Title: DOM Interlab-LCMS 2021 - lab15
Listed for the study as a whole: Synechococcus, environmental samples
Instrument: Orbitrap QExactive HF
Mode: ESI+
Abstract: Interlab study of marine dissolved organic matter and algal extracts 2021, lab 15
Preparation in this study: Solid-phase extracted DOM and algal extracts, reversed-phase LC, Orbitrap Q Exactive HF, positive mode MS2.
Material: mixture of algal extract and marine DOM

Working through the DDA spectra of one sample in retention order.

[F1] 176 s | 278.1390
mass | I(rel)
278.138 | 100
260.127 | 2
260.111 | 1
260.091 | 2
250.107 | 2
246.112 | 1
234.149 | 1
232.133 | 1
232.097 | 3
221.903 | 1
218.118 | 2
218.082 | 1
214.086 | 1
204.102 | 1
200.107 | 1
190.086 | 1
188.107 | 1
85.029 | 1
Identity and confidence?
Ion formula C15H20NO4+; adduct and structure open.
Fragment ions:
  278.138 C15H20NO4+ (precursor)
  246.112 C14H16NO3+ (CH4O lost)
  234.149 C14H20NO2+ (CO2 lost)
  232.097 C13H14NO3+ (C2H6O lost)
  218.118 C13H16NO2+ (C2H4O2 lost)
  218.082 C12H12NO3+ (C3H8O lost)
  214.086 C13H12NO2+ (C2H8O2 lost)
  204.102 C12H14NO2+ (C3H6O2 lost)
  200.107 C13H14NO+ (C2H6O3 lost)
  190.086 C11H12NO2+ (C4H8O2 lost)
  188.107 C12H14NO+ (C3H6O3 lost)
  85.029 C4H5O2+

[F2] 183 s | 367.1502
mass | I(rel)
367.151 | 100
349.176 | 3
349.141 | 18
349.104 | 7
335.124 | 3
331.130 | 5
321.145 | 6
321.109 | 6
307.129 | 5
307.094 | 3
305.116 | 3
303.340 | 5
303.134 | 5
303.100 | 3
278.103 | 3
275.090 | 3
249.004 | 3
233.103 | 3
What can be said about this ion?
Ion formula C17H23N2O7+; adduct and structure open.
Fragment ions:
  367.151 C17H23N2O7+ (precursor)
  349.141 C17H21N2O6+ (H2O lost)
  335.124 C16H19N2O6+ (CH4O lost)
  331.130 C17H19N2O5+ (2 H2O lost)
  321.145 C16H21N2O5+ (CH2O2 lost)
  321.109 C15H17N2O6+ (C2H6O lost)
  307.129 C15H19N2O5+ (C2H4O2 lost)
  307.094 C14H15N2O6+ (C3H8O lost)
  303.134 C16H19N2O4+ (CH2O2 + H2O lost)
  278.103 C14H16NO5+ (C3H7NO2 lost)
  233.103 C10H17O6+

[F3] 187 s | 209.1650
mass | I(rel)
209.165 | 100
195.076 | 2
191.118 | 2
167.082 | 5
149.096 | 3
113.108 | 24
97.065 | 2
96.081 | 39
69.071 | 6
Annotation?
Ion formula C12H21N2O+; adduct and structure open.
Fragment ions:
  209.165 C12H21N2O+ (precursor)
  149.096 C10H13O+ (C2H8N2 lost)
  113.108 C6H13N2+ (C6H8O lost)
  97.065 C6H9O+
  96.081 C6H10N+
  69.071 C5H9+

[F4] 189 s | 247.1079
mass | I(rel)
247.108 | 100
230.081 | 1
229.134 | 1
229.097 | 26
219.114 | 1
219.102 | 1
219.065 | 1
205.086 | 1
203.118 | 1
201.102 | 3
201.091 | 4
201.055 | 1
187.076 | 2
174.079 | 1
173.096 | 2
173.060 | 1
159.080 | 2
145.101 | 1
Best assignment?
Ion formula C13H15N2O3+; adduct and structure open.
Fragment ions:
  247.108 C13H15N2O3+ (precursor)
  229.097 C13H13N2O2+ (H2O lost)
  219.114 C12H15N2O2+ (CO lost)
  205.086 C12H13O3+ (CH2N2 lost)
  201.102 C12H13N2O+ (CH2O2 lost)
  201.055 C12H9O3+ (CH6N2 lost)
  187.076 C12H11O2+ (CH4N2O lost)
  173.096 C12H13O+ (CH2N2O2 lost)
  159.080 C11H11O+ (C2H4N2O2 lost)

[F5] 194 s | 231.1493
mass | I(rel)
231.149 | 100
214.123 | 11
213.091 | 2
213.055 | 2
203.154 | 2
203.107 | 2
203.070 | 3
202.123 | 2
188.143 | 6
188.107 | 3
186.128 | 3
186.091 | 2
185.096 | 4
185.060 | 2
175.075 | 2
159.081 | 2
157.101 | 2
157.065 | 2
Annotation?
Best ion formula, uncertain: C14H19N2O+.
Fragment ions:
  231.149 C14H19N2O+ (precursor)
  214.123 C14H16NO+ (NH3 lost)
  203.154 C13H19N2+ (CO lost)
  202.123 C13H16NO+ (CH3N lost)
  188.143 C13H18N+ (HNCO lost)
  188.107 C12H14NO+ (C2H5N lost)
  186.128 C13H16N+ (CH3NO lost)
  186.091 C12H12NO+ (C2H7N lost)
  185.096 C13H13O+ (CH6N2 lost)
  159.081 C11H11O+ (C3H8N2 lost)
  157.101 C12H13+ (C2H6N2O lost)
  157.065 C11H9O+ (C3H10N2 lost)

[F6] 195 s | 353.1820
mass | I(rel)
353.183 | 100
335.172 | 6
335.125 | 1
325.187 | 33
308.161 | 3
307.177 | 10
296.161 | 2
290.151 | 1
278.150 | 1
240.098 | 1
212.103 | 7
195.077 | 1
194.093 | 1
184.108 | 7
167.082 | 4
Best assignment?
Ion formula C16H25N4O5+; adduct and structure open.
Fragment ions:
  353.183 C16H25N4O5+ (precursor)
  335.172 C16H23N4O4+ (H2O lost)
  325.187 C15H25N4O4+ (CO lost)
  308.161 C15H22N3O4+ (CH3NO lost)
  307.177 C15H23N4O3+ (CH2O2 lost)
  296.161 C14H22N3O4+ (C2H3NO lost)
  290.151 C15H20N3O3+ (CH5NO2 lost)
  240.098 C10H14N3O4+
  212.103 C9H14N3O3+
  195.077 C9H11N2O3+
  184.108 C8H14N3O2+
  167.082 C8H11N2O2+

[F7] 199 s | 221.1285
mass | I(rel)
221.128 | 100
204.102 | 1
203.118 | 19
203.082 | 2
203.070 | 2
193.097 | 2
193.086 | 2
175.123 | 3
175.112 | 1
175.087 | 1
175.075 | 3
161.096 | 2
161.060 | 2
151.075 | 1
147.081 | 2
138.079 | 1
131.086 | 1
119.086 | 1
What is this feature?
Ion formula C12H17N2O2+; adduct and structure open.
Fragment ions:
  221.128 C12H17N2O2+ (precursor)
  204.102 C12H14NO2+ (NH3 lost)
  203.118 C12H15N2O+ (H2O lost)
  193.097 C10H13N2O2+ (C2H4 lost)
  175.123 C11H15N2+ (CH2O2 lost)
  175.087 C10H11N2O+ (C2H6O lost)
  175.075 C11H11O2+ (CH6N2 lost)
  161.096 C11H13O+ (CH4N2O lost)
  161.060 C10H9O2+ (C2H8N2 lost)
  151.075 C9H11O2+ (C3H6N2 lost)
  147.081 C10H11O+ (C2H6N2O lost)
  131.086 C10H11+ (C2H6N2O2 lost)
  119.086 C9H11+

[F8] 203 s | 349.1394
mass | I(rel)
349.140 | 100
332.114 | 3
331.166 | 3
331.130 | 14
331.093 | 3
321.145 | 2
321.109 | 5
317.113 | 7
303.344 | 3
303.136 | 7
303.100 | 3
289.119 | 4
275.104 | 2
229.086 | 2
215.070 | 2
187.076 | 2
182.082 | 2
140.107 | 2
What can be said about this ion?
Ion formula C17H21N2O6+; adduct and structure open.
Fragment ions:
  349.140 C17H21N2O6+ (precursor)
  332.114 C17H18NO6+ (NH3 lost)
  331.130 C17H19N2O5+ (H2O lost)
  321.145 C16H21N2O5+ (CO lost)
  321.109 C15H17N2O6+ (C2H4 lost)
  317.113 C16H17N2O5+ (CH4O lost)
  289.119 C15H17N2O4+ (C2H4O2 lost)
  275.104 C14H15N2O4+ (C3H6O2 lost)
  229.086 C14H13O3+
  215.070 C13H11O3+
  187.076 C12H11O2+
  182.082 C9H12NO3+
  140.107 C8H14NO+

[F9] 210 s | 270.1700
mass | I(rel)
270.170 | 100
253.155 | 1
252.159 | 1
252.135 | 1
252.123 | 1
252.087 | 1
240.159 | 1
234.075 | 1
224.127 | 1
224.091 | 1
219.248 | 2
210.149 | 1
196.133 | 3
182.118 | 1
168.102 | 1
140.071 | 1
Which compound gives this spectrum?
Ion formula C14H24NO4+; adduct and structure open.
Fragment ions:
  270.170 C14H24NO4+ (precursor)
  252.159 C14H22NO3+ (H2O lost)
  252.135 C14H20O4+•
  210.149 C12H20NO2+ (C2H4O2 lost)
  196.133 C11H18NO2+ (C3H6O2 lost)
  182.118 C10H16NO2+ (C4H8O2 lost)
  168.102 C9H14NO2+
  140.071 C7H10NO2+

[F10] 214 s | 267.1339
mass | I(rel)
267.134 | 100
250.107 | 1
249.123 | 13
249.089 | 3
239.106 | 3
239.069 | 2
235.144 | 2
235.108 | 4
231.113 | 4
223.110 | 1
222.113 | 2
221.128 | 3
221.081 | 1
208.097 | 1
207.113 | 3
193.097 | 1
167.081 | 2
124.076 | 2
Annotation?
Ion formula C13H19N2O4+; adduct and structure open.
Fragment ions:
  267.134 C13H19N2O4+ (precursor)
  250.107 C13H16NO4+ (NH3 lost)
  249.123 C13H17N2O3+ (H2O lost)
  235.108 C12H15N2O3+ (CH4O lost)
  231.113 C13H15N2O2+ (2 H2O lost)
  222.113 C12H16NO3+ (CH3NO lost)
  221.128 C12H17N2O2+ (CH2O2 lost)
  221.081 C12H13O4+ (CH6N2 lost)
  208.097 C11H14NO3+ (C2H5NO lost)
  207.113 C11H15N2O2+ (C2H4O2 lost)
  193.097 C10H13N2O2+ (C3H6O2 lost)
  167.081 C8H11N2O2+
  124.076 C7H10NO+

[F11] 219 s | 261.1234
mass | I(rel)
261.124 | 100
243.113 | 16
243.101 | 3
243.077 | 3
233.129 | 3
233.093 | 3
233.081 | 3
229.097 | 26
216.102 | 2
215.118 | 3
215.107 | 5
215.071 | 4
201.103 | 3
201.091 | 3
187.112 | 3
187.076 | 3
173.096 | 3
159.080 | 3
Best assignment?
Ion formula C14H17N2O3+; adduct and structure open.
Fragment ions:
  261.124 C14H17N2O3+ (precursor)
  243.113 C14H15N2O2+ (H2O lost)
  233.129 C13H17N2O2+ (CO lost)
  233.093 C12H13N2O3+ (C2H4 lost)
  229.097 C13H13N2O2+ (CH4O lost)
  216.102 C13H14NO2+ (CH3NO lost)
  215.118 C13H15N2O+ (CH2O2 lost)
  215.071 C13H11O3+ (CH6N2 lost)
  201.103 C12H13N2O+ (C2H4O2 lost)
  201.091 C13H13O2+ (CH4N2O lost)
  187.112 C13H15O+ (CH2N2O2 lost)
  187.076 C12H11O2+ (C2H6N2O lost)
  173.096 C12H13O+ (C2H4N2O2 lost)
  159.080 C11H11O+

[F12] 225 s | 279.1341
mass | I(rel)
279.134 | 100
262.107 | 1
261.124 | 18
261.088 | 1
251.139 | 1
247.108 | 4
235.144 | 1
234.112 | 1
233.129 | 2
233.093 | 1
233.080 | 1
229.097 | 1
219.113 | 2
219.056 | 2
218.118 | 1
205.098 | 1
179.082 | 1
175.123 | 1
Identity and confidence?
Best ion formula, uncertain: C14H19N2O4+.
Fragment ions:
  279.134 C14H19N2O4+ (precursor)
  262.107 C14H16NO4+ (NH3 lost)
  261.124 C14H17N2O3+ (H2O lost)
  251.139 C13H19N2O3+ (CO lost)
  247.108 C13H15N2O3+ (CH4O lost)
  235.144 C13H19N2O2+ (CO2 lost)
  234.112 C13H16NO3+ (CH3NO lost)
  233.129 C13H17N2O2+ (CH2O2 lost)
  233.093 C12H13N2O3+ (C2H6O lost)
  229.097 C13H13N2O2+ (CH6O2 lost)
  219.113 C12H15N2O2+ (C2H4O2 lost)
  218.118 C13H16NO2+ (CH3NO2 lost)
  205.098 C11H13N2O2+ (C3H6O2 lost)
  179.082 C9H11N2O2+
  175.123 C11H15N2+

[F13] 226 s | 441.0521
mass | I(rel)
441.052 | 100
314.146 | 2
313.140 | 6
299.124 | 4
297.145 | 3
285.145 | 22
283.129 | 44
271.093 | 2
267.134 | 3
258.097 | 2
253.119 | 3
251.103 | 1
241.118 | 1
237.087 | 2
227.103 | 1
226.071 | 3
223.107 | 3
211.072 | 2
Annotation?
No confident match or formula.

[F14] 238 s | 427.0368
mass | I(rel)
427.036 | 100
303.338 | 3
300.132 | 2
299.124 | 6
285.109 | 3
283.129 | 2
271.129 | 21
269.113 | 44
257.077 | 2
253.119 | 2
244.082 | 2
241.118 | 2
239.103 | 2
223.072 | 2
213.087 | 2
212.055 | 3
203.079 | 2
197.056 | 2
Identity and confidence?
Not annotated.

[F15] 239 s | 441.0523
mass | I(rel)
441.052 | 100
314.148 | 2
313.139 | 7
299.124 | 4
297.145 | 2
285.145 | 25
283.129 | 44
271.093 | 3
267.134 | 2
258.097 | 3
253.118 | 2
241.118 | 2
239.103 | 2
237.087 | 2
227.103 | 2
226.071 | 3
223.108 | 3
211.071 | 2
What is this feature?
No annotation.

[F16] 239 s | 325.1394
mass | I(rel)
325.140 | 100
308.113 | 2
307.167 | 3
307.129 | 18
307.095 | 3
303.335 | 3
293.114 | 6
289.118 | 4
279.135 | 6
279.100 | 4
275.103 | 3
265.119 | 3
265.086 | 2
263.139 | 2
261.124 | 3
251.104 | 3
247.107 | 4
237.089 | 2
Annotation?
Ion C15H21N2O6+, likely [M+H]+ of C15H20N2O6; structure open.
Fragment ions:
  325.140 C15H21N2O6+ (precursor)
  308.113 C15H18NO6+ (NH3 lost)
  307.129 C15H19N2O5+ (H2O lost)
  293.114 C14H17N2O5+ (CH4O lost)
  289.118 C15H17N2O4+ (2 H2O lost)
  279.135 C14H19N2O4+ (CH2O2 lost)
  275.103 C14H15N2O4+ (CH6O2 lost)
  265.119 C13H17N2O4+ (C2H4O2 lost)
  263.139 C14H19N2O3+ (CH2O3 lost)
  261.124 C14H17N2O3+ (CH2O2 + H2O lost)
  251.104 C12H15N2O4+ (C3H6O2 lost)

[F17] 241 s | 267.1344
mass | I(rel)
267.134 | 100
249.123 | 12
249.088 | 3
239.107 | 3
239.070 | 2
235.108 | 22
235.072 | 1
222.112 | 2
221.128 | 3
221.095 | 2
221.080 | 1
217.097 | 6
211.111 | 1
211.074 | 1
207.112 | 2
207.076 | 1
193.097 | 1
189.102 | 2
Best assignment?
Ion formula C13H19N2O4+; adduct and structure open.
Fragment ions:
  267.134 C13H19N2O4+ (precursor)
  249.123 C13H17N2O3+ (H2O lost)
  235.108 C12H15N2O3+ (CH4O lost)
  222.112 C12H16NO3+ (CH3NO lost)
  221.080 C12H13O4+ (CH6N2 lost)
  217.097 C12H13N2O2+ (CH6O2 lost)
  207.076 C10H11N2O3+ (C3H8O lost)
  193.097 C10H13N2O2+ (C3H6O2 lost)
  189.102 C11H13N2O+ (C2H6O3 lost)

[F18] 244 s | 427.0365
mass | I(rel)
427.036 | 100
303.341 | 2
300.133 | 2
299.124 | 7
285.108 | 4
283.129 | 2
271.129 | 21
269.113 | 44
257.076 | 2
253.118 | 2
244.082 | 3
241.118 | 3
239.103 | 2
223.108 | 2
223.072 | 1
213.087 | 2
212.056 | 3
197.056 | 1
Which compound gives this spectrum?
No confident match or formula.

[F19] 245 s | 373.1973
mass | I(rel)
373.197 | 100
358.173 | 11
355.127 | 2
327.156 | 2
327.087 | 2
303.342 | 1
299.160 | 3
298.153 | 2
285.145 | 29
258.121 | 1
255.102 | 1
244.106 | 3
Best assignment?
Ion C17H29N2O7+, likely [M+H]+ of C17H28N2O7; structure open.
Fragment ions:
  373.197 C17H29N2O7+ (precursor)
  358.173 C16H26N2O7+•
  327.156 C15H23N2O6+ (C2H6O lost)
  299.160 C14H23N2O5+ (C3H6O2 lost)
  285.145 C13H21N2O5+ (C4H8O2 lost)
  255.102 C16H15O3+

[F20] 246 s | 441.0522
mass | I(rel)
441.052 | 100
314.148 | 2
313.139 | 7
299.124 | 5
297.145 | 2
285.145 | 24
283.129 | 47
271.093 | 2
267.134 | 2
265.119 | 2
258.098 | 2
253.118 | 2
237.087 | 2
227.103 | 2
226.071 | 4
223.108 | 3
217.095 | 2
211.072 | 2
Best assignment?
Not annotated.

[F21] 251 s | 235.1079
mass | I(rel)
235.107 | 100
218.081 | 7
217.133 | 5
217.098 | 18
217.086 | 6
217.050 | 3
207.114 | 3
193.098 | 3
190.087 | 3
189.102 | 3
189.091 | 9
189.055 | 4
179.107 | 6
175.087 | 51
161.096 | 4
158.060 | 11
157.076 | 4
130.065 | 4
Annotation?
Ion C12H15N2O3+, likely [M+H]+ of C12H14N2O3; structure open.
Fragment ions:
  235.107 C12H15N2O3+ (precursor)
  218.081 C12H12NO3+ (NH3 lost)
  217.098 C12H13N2O2+ (H2O lost)
  207.114 C11H15N2O2+ (CO lost)
  193.098 C10H13N2O2+ (C2H2O lost)
  190.087 C11H12NO2+ (CH3NO lost)
  189.102 C11H13N2O+ (CH2O2 lost)
  189.055 C11H9O3+ (CH6N2 lost)
  179.107 C11H15O2+ (CN2O lost)
  175.087 C10H11N2O+ (C2H4O2 lost)
  161.096 C11H13O+ (CH2N2O2 lost)
  158.060 C10H8NO+ (C2H7NO2 lost)
  157.076 C10H9N2+ (C2H6O3 lost)
  130.065 C9H8N+

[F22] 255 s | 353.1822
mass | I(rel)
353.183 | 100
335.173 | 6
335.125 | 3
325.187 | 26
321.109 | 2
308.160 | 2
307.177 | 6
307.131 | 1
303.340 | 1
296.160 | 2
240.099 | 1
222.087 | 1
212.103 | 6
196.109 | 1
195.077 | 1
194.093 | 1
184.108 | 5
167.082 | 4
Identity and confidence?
Ion formula C16H25N4O5+; adduct and structure open.
Fragment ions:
  353.183 C16H25N4O5+ (precursor)
  335.173 C16H23N4O4+ (H2O lost)
  325.187 C15H25N4O4+ (CO lost)
  307.177 C15H23N4O3+ (CH2O2 lost)
  296.160 C14H22N3O4+ (C2H3NO lost)
  240.099 C10H14N3O4+
  222.087 C10H12N3O3+
  212.103 C9H14N3O3+
  195.077 C9H11N2O3+
  184.108 C8H14N3O2+
  167.082 C8H11N2O2+

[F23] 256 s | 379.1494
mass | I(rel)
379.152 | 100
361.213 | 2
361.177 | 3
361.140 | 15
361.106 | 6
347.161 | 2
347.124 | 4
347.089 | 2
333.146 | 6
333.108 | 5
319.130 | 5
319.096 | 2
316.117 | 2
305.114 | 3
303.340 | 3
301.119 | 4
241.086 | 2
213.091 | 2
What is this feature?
Ion formula C18H23N2O7+; adduct and structure open.
Fragment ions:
  379.152 C18H23N2O7+ (precursor)
  361.140 C18H21N2O6+ (H2O lost)
  347.124 C17H19N2O6+ (CH4O lost)
  333.146 C17H21N2O5+ (CH2O2 lost)
  333.108 C16H17N2O6+ (C2H6O lost)
  319.130 C16H19N2O5+ (C2H4O2 lost)
  305.114 C15H17N2O5+ (C3H6O2 lost)
  301.119 C16H17N2O4+ (C2H6O3 lost)
  241.086 C15H13O3+
  213.091 C14H13O2+

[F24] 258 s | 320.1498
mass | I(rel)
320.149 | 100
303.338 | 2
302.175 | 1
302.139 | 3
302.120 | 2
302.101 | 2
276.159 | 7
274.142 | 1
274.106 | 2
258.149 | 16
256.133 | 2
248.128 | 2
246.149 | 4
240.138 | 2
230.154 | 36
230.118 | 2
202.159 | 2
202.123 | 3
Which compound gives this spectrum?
Ion C17H22NO5+, likely [M+H]+ of C17H21NO5; structure open.
Fragment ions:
  320.149 C17H22NO5+ (precursor)
  302.139 C17H20NO4+ (H2O lost)
  276.159 C16H22NO3+ (CO2 lost)
  258.149 C16H20NO2+ (CH2O3 lost)
  256.133 C16H18NO2+ (CH2O2 + H2O lost)
  248.128 C14H18NO3+ (C3H4O2 lost)
  246.149 C15H20NO2+ (C2H2O3 lost)
  240.138 C16H18NO+ (CH4O4 lost)
  230.154 C15H20NO+ (C2H2O4 lost)
  230.118 C14H16NO2+ (C3H6O3 lost)
  202.159 C14H20N+
  202.123 C13H16NO+

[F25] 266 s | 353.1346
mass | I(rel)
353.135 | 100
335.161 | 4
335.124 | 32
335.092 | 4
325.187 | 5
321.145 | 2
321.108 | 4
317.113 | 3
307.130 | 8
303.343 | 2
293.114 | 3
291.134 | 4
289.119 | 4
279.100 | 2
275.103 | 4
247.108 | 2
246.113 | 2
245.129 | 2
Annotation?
Ion formula C16H21N2O7+; adduct and structure open.
Fragment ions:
  353.135 C16H21N2O7+ (precursor)
  335.124 C16H19N2O6+ (H2O lost)
  321.108 C15H17N2O6+ (CH4O lost)
  317.113 C16H17N2O5+ (2 H2O lost)
  307.130 C15H19N2O5+ (CH2O2 lost)
  293.114 C14H17N2O5+ (C2H4O2 lost)
  291.134 C15H19N2O4+ (CH2O3 lost)
  289.119 C15H17N2O4+ (CH2O2 + H2O lost)
  275.103 C14H15N2O4+ (C2H6O3 lost)
  247.108 C13H15N2O3+
  246.113 C14H16NO3+
  245.129 C14H17N2O2+

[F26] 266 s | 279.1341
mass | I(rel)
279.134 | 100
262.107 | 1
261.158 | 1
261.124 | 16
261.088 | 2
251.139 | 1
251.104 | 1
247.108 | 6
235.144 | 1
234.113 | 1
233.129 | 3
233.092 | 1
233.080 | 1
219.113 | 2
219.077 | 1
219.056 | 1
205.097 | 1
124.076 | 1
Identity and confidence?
Best ion formula, uncertain: C14H19N2O4+.
Fragment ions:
  279.134 C14H19N2O4+ (precursor)
  262.107 C14H16NO4+ (NH3 lost)
  261.124 C14H17N2O3+ (H2O lost)
  251.139 C13H19N2O3+ (CO lost)
  251.104 C12H15N2O4+ (C2H4 lost)
  247.108 C13H15N2O3+ (CH4O lost)
  235.144 C13H19N2O2+ (CO2 lost)
  234.113 C13H16NO3+ (CH3NO lost)
  233.129 C13H17N2O2+ (CH2O2 lost)
  233.092 C12H13N2O3+ (C2H6O lost)
  219.113 C12H15N2O2+ (C2H4O2 lost)
  219.077 C11H11N2O3+ (C3H8O lost)
  205.097 C11H13N2O2+ (C3H6O2 lost)
  124.076 C7H10NO+

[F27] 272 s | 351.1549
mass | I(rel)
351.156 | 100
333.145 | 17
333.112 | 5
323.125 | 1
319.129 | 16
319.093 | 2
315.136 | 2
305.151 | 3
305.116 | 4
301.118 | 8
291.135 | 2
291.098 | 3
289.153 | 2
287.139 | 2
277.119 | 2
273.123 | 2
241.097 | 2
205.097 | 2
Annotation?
Best ion formula, uncertain: C17H23N2O6+.
Fragment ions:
  351.156 C17H23N2O6+ (precursor)
  333.145 C17H21N2O5+ (H2O lost)
  323.125 C15H19N2O6+ (C2H4 lost)
  319.129 C16H19N2O5+ (CH4O lost)
  315.136 C17H19N2O4+ (2 H2O lost)
  305.151 C16H21N2O4+ (CH2O2 lost)
  301.118 C16H17N2O4+ (CH6O2 lost)
  291.135 C15H19N2O4+ (C2H4O2 lost)
  291.098 C14H15N2O5+ (C3H8O lost)
  287.139 C16H19N2O3+ (CH2O2 + H2O lost)
  277.119 C14H17N2O4+ (C3H6O2 lost)
  273.123 C15H17N2O3+ (C2H6O3 lost)
  241.097 C14H13N2O2+
  205.097 C11H13N2O2+

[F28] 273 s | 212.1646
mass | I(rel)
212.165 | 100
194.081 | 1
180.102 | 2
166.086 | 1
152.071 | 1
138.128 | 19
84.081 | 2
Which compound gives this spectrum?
Ion formula C12H22NO2+; adduct and structure open.
Fragment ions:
  212.165 C12H22NO2+ (precursor)
  138.128 C9H16N+ (C3H6O2 lost)
  84.081 C5H10N+

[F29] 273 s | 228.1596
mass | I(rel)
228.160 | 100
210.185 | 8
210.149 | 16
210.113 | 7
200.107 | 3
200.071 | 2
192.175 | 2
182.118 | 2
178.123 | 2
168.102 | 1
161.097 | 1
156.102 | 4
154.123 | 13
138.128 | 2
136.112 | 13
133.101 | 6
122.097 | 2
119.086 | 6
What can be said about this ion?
Ion C12H22NO3+, likely [M+H]+ of C12H21NO3; structure open.
Fragment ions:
  228.160 C12H22NO3+ (precursor)
  210.149 C12H20NO2+ (H2O lost)
  182.118 C10H16NO2+ (C2H6O lost)
  178.123 C11H16NO+ (CH6O2 lost)
  168.102 C9H14NO2+ (C3H8O lost)
  161.097 C11H13O+ (CH9NO2 lost)
  156.102 C8H14NO2+ (C4H8O lost)
  154.123 C9H16NO+ (C3H6O2 lost)
  138.128 C9H16N+ (C3H6O3 lost)
  136.112 C9H14N+ (C3H8O3 lost)
  133.101 C10H13+ (C2H9NO3 lost)
  122.097 C8H12N+
  119.086 C9H11+
